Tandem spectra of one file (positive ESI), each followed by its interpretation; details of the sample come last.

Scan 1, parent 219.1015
[68.9821] 2 / [129.0692] 1 / [131.0859] 5 [C10H11+ (C3H4O3 lost)] / [141.0695] 2 / [157.0643] 5 [C11H9O+ (C2H6O2 lost)] / [159.0800] 8 [C11H11O+ (C2H4O2 lost)] / [169.0645] 4 [C12H9O+ (CH6O2 lost)] / [174.0671] 8 [C11H10O2+•] / [175.0750] 3 [C11H11O2+ (C2H4O lost)] / [186.0664] 2 / [189.0907] 43 [C12H13O2+ (CH2O lost)] / [191.1059] 4 [C12H15O2+ (CO lost)] / [201.0903] 17 [C13H13O2+ (H2O lost)] / [219.1011] 100 [C13H15O3+ precursor]
Interpretation: Ion formula C13H15O3+; adduct and structure open. Estimated probability 1.00. It comes off at 7.2 min.

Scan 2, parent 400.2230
[68.0176] 7 / [70.0655] 3 [C4H8N+] / [118.0857] 2 / [147.0438] 24 [C9H7O2+] / [204.1015] 57 [C12H14NO2+] / [254.1855] 18 [C13H24N3O2+] / [255.2779] 2 / [383.1953] 24 [C22H27N2O4+ (NH3 lost)] / [400.2225] 100 [C22H30N3O4+ precursor]
Interpretation: Tentative composition C22H30N3O4+. Estimated probability 0.66. It comes off at 7.3 min.

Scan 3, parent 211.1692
[69.0703] 12 [C5H9+] / [95.0858] 25 [C7H11+] / [107.0857] 13 [C8H11+] / [109.1013] 88 [C8H13+] / [119.0855] 25 / [121.1013] 12 [C9H13+ (C4H10O2 lost)] / [123.0804] 14 [C8H11O+ (C5H12O lost)] / [133.1010] 20 [C10H13+ (C3H10O2 lost)] / [135.1166] 100 [C10H15+ (C3H8O2 lost)] / [137.0958] 20 [C9H13O+ (C4H10O lost)] / [151.1479] 18 [C11H19+ (C2H4O2 lost)] / [175.1478] 52 [C13H19+ (2 H2O lost)] / [193.1584] 46 [C13H21O+ (H2O lost)] / [211.1688] 14 [C13H23O2+ precursor]
Interpretation: Ion formula C13H23O2+; adduct and structure open. Estimated probability 1.00. It comes off at 7.5 min.

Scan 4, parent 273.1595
[130.0651] 4 / [144.0807] 3 / [168.0805] 11 [C12H10N+] / [188.0706] 5 [C11H10NO2+ (C5H11N lost)] / [196.1116] 11 [C14H14N+ (C2H7NO2 lost)] / [200.1430] 12 [C14H18N+ (C2H3NO2 lost)] / [210.1275] 6 [C15H16N+ (CH5NO2 lost)] / [214.0854] 5 [C13H12NO2+ (C3H9N lost)] / [238.1230] 3 / [256.1326] 100 [C16H18NO2+ (NH3 lost)] / [273.1589] 38 [C16H21N2O2+ precursor]
Interpretation: C16H21N2O2+; most likely C16H20N2O2 as [M+H]+. No structure assigned. Estimated probability 0.88. It comes off at 7.5 min.
Structure candidates for C16H20N2O2 [M+H]+, most likely first: CCCCC1NC(C(=O)O)Cc2c1[nH]c1ccccc21 46%; CC(C)CC1NC(C(=O)O)Cc2c1[nH]c1ccccc21 16%; other 38%

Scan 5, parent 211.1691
[69.0704] 11 [C5H9+] / [95.0858] 26 [C7H11+] / [107.0857] 12 [C8H11+] / [109.1013] 99 [C8H13+] / [119.0855] 27 / [121.1012] 13 [C9H13+ (C4H10O2 lost)] / [123.0804] 14 [C8H11O+ (C5H12O lost)] / [133.1010] 22 [C10H13+ (C3H10O2 lost)] / [135.1166] 100 [C10H15+ (C3H8O2 lost)] / [137.0958] 22 [C9H13O+ (C4H10O lost)] / [151.1478] 18 [C11H19+ (C2H4O2 lost)] / [175.1479] 47 [C13H19+ (2 H2O lost)] / [193.1584] 49 [C13H21O+ (H2O lost)] / [211.1688] 13 [C13H23O2+ precursor]
Interpretation: Ion formula C13H23O2+; adduct and structure open. May be an in-source fragment. Estimated probability 1.00. It comes off at 7.7 min.

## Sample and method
Species: Solanum asperum
Instrument: Q Exactive Plus
Preparation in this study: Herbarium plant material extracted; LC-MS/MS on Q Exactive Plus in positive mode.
Study design: Herbarium leaf specimens from 15 Solanum species were profiled by untargeted LC-MS/MS. The design is a survey of species chemistry, with no treatment groups.
This injection: method: positive mode, Q Exactive Plus; material: herbarium plant specimen
Study: RFA Herbarium Solanum samples 2018
Repository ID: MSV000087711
